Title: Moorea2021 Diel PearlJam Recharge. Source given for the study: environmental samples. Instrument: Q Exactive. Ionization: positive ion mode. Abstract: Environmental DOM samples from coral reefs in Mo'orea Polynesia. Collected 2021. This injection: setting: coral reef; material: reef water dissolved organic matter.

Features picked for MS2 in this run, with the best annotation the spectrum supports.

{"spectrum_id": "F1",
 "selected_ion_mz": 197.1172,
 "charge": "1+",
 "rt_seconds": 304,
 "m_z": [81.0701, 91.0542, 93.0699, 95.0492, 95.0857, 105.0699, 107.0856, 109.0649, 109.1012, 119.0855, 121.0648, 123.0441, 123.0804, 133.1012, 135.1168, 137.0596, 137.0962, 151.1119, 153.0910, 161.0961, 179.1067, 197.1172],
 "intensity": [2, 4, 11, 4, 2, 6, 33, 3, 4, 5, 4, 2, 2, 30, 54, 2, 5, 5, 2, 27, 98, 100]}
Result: Neutral formula C11H16O3 ([M+H]+); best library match Loliolide, SMILES CC1(C)CC(O)CC2(C)OC(=O)C=C12.
Peak formulas, by exact mass: m/z 81.0701 C6H9+; m/z 91.0542 C7H7+; m/z 93.0699 C7H9+; m/z 95.0492 C6H7O+; m/z 95.0857 C7H11+; m/z 105.0699 C8H9+; m/z 107.0856 C8H11+; m/z 109.0649 C7H9O+; m/z 109.1012 C8H13+; m/z 119.0855 C9H11+; m/z 121.0648 C8H9O+; m/z 123.0441 C7H7O2+; m/z 123.0804 C8H11O+; m/z 133.1012 C10H13+; m/z 135.1168 C10H15+; m/z 137.0596 C8H9O2+; m/z 137.0962 C9H13O+; m/z 151.1119 C10H15O+; m/z 161.0961 C11H13O+; m/z 179.1067 C11H15O2+; m/z 197.1172 C11H17O3+ precursor

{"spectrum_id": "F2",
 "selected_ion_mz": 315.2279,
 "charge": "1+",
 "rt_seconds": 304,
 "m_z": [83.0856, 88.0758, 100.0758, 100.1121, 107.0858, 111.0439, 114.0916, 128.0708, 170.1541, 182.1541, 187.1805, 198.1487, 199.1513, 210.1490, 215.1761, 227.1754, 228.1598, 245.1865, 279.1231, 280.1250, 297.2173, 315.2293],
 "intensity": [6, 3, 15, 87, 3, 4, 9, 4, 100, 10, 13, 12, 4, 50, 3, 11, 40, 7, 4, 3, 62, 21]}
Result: Ion C16H31N2O4+, likely [M+H]+ of C16H30N2O4; structure open. Estimated probability 0.96.
Peak formulas, by exact mass: m/z 83.0856 C6H11+; m/z 100.0758 C5H10NO+; m/z 100.1121 C6H14N+; m/z 114.0916 C6H12NO+; m/z 170.1541 C10H20NO+; m/z 182.1541 C11H20NO+; m/z 187.1805 C10H23N2O+; m/z 198.1487 C11H20NO2+; m/z 210.1490 C12H20NO2+; m/z 227.1754 C12H23N2O2+; m/z 228.1598 C12H22NO3+; m/z 245.1865 C12H25N2O3+; m/z 297.2173 C16H29N2O3+; m/z 315.2293 C16H31N2O4+ precursor
Candidates for C16H30N2O4 [M+H]+, with the chance of each: 0.13 CCCC(=O)NCCCCCCNC(=O)CCCCC(=O)O (in silico); 0.05 CC(C)C(=O)NCCCCCCNC(=O)CCCCC(=O)O (in silico); 0.82 none of these

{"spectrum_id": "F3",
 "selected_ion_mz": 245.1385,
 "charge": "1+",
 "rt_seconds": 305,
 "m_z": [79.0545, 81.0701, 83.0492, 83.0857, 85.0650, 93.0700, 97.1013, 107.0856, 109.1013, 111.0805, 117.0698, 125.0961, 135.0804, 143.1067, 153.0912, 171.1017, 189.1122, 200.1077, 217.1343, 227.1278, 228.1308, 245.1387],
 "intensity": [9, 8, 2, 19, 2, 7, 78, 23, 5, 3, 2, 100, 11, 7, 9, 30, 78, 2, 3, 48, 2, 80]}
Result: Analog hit: Diethyl 2-methyl-3-oxosuccinate | CCOC(=O)C(=O)C(C)C(=O)OCC | [M+H]+ | delta +42.0470 | +C3H6. So [M+H]+ of C12H20O5. Treat the relationship as a lead only.
Peak formulas, by exact mass: m/z 79.0545 C6H7+; m/z 81.0701 C6H9+; m/z 83.0857 C6H11+; m/z 93.0700 C7H9+; m/z 97.1013 C7H13+; m/z 107.0856 C8H11+; m/z 109.1013 C8H13+; m/z 111.0805 C7H11O+; m/z 125.0961 C8H13O+; m/z 135.0804 C9H11O+; m/z 153.0912 C9H13O2+; m/z 171.1017 C9H15O3+; m/z 189.1122 C9H17O4+; m/z 245.1387 C12H21O5+ precursor
